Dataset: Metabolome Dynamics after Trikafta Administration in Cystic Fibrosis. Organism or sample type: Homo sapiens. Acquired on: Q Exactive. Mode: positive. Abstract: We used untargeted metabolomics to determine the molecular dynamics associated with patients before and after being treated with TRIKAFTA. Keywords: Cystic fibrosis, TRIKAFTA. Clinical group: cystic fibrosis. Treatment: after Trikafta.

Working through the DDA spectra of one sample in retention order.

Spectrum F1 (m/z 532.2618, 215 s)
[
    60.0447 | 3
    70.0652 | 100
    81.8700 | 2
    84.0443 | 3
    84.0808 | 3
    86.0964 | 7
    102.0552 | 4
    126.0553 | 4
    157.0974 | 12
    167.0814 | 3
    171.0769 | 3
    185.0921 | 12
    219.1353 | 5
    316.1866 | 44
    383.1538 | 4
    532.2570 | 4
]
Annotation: C22H38N5O10+; most likely C22H37N5O10 as [M+H]+. No structure assigned. Class: Polypeptides. Confidence 0.99.
Peak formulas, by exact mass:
  70.0652 C4H8N+
  86.0964 C5H12N+
  157.0974 C7H13N2O2+
  185.0921 C8H13N2O3+
  316.1866 C14H26N3O5+
  532.2570 precursor

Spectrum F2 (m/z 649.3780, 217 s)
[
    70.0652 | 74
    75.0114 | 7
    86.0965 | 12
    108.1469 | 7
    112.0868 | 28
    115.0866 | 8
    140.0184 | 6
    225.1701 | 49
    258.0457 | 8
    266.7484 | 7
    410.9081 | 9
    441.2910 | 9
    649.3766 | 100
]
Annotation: Formula C38H45FN8O ([M+H]+), rings plus double bonds: 20. No structure assigned.
Peak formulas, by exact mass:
  70.0652 C4H8N+
  86.0965 C5H12N+
  112.0868 C5H10N3+
  115.0866 C5H11N2O+
  225.1701 C11H21N4O+
  441.2910 C30H37N2O+
  649.3766 precursor

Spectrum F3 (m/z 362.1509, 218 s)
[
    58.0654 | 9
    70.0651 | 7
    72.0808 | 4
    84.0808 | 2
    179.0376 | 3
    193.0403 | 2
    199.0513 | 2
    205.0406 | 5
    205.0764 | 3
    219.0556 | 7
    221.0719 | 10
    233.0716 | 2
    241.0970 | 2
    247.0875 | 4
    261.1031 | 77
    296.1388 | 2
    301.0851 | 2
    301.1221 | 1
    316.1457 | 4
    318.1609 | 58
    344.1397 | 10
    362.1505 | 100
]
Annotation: Neutral formula C18H20FN3O4 ([M+H]+); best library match Levofloxacin, SMILES CC1COc2c(N3CCN(C)CC3)c(F)cc3c(=O)c(C(=O)O)cn1c23. Belongs to Organoheterocyclic compounds > Quinolines and derivatives.
Peak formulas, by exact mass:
  58.0654 C3H8N+
  70.0651 C4H8N+
  72.0808 C4H10N+
  84.0808 C5H10N+
  199.0513 C8H8FN2O3+
  205.0406 C10H6FN2O2+
  205.0764 C11H10FN2O+
  219.0556 C11H8FN2O2+
  221.0719 C11H10FN2O2+
  241.0970 C14H13N2O2+
  316.1457 C17H19FN3O2+
  318.1609 C17H21FN3O2+
  362.1505 precursor

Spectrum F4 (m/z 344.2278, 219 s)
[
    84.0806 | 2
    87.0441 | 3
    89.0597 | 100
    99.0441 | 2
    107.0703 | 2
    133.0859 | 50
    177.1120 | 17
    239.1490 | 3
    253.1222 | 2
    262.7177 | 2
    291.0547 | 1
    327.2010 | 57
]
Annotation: Best structure, with high confidence: heptaethylene glycol, OCCOCCOCCOCCOCCOCCOCCO (C14H30O8, [M+NH4]+). Class: Organooxygen compounds. Confidence 0.96.
Peak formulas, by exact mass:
  89.0597 C4H9O2+ from *CCOCCO
  133.0859 C6H13O3+ from *CCOCCOCCO
  177.1120 C8H17O4+ from *CCOCCOCCOCCO
  327.2010 C14H31O8+
Chance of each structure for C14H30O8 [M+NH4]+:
  heptaethylene glycol, OCCOCCOCCOCCOCCOCCOCCO, p=0.96
  something else, p=0.04

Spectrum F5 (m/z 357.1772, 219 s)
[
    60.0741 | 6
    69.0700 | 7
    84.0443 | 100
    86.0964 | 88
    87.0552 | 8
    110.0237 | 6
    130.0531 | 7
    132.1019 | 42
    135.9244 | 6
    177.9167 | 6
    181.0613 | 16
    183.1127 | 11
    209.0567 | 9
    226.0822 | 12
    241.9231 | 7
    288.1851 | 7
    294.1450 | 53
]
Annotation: C15H25N4O6+; most likely C15H24N4O6 as [M+H]+. No structure assigned. Confidence 0.98.
Peak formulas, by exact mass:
  69.0700 C5H9+
  84.0443 C4H6NO+
  86.0964 C5H12N+
  87.0552 C3H7N2O+
  110.0237 C5H4NO2+
  132.1019 C6H14NO2+
  181.0613 C8H9N2O3+
  183.1127 C9H15N2O2+
  226.0822 C9H12N3O4+
  294.1450 C14H20N3O4+

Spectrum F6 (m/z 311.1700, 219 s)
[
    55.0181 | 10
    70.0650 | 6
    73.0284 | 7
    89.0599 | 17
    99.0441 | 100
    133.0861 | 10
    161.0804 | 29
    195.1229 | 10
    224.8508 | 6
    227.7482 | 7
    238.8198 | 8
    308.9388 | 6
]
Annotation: C13H27O8+; most likely C13H26O8 as [M+H]+. No structure assigned. Confidence 0.98.
Peak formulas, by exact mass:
  55.0181 C3H3O+
  73.0284 C3H5O2+
  89.0599 C4H9O2+
  99.0441 C5H7O2+
  133.0861 C6H13O3+
  161.0804 C7H13O4+
  195.1229 C8H19O5+
Chance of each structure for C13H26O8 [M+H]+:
  O=C(O)CCOCCOCCOCCOCCOCCO, p=0.06
  O=C(CCOCCOCCOCCOCCO)OCCO (in silico), p=0.05
  O=C(CCOCCO)OCCOCCOCCOCCO (in silico), p=0.05
  something else, p=0.84

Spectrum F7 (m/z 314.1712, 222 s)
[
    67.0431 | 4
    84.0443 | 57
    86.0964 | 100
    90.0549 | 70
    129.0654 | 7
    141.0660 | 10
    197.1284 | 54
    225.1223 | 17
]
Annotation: Composition C14H24N3O5+; not identified further. Confidence 1.00.
Peak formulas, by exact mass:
  84.0443 C4H6NO+
  86.0964 C5H12N+
  90.0549 C3H8NO2+
  129.0654 C5H9N2O2+
  141.0660 C6H9N2O2+
  197.1284 C10H17N2O2+

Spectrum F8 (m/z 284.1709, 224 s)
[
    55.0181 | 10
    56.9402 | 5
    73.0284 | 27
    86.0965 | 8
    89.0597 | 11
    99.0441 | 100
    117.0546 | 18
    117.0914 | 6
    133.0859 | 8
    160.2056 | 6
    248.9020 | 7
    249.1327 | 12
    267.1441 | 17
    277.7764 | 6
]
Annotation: C11H26NO7+; most likely C11H22O7 as [M+NH4]+. No structure assigned. Confidence 0.98.
Peak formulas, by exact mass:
  55.0181 C3H3O+
  73.0284 C3H5O2+
  89.0597 C4H9O2+
  99.0441 C5H7O2+
  117.0546 C5H9O3+
  117.0914 C6H13O2+
  133.0859 C6H13O3+
  249.1327 C11H21O6+
  267.1441 C11H23O7+
Chance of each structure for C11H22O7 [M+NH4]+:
  O=C(O)CCOCCOCCOCCOCCO (in silico), p=0.10
  O=C(CCOCCOCCOCCO)OCCO (in silico), p=0.05
  something else, p=0.85
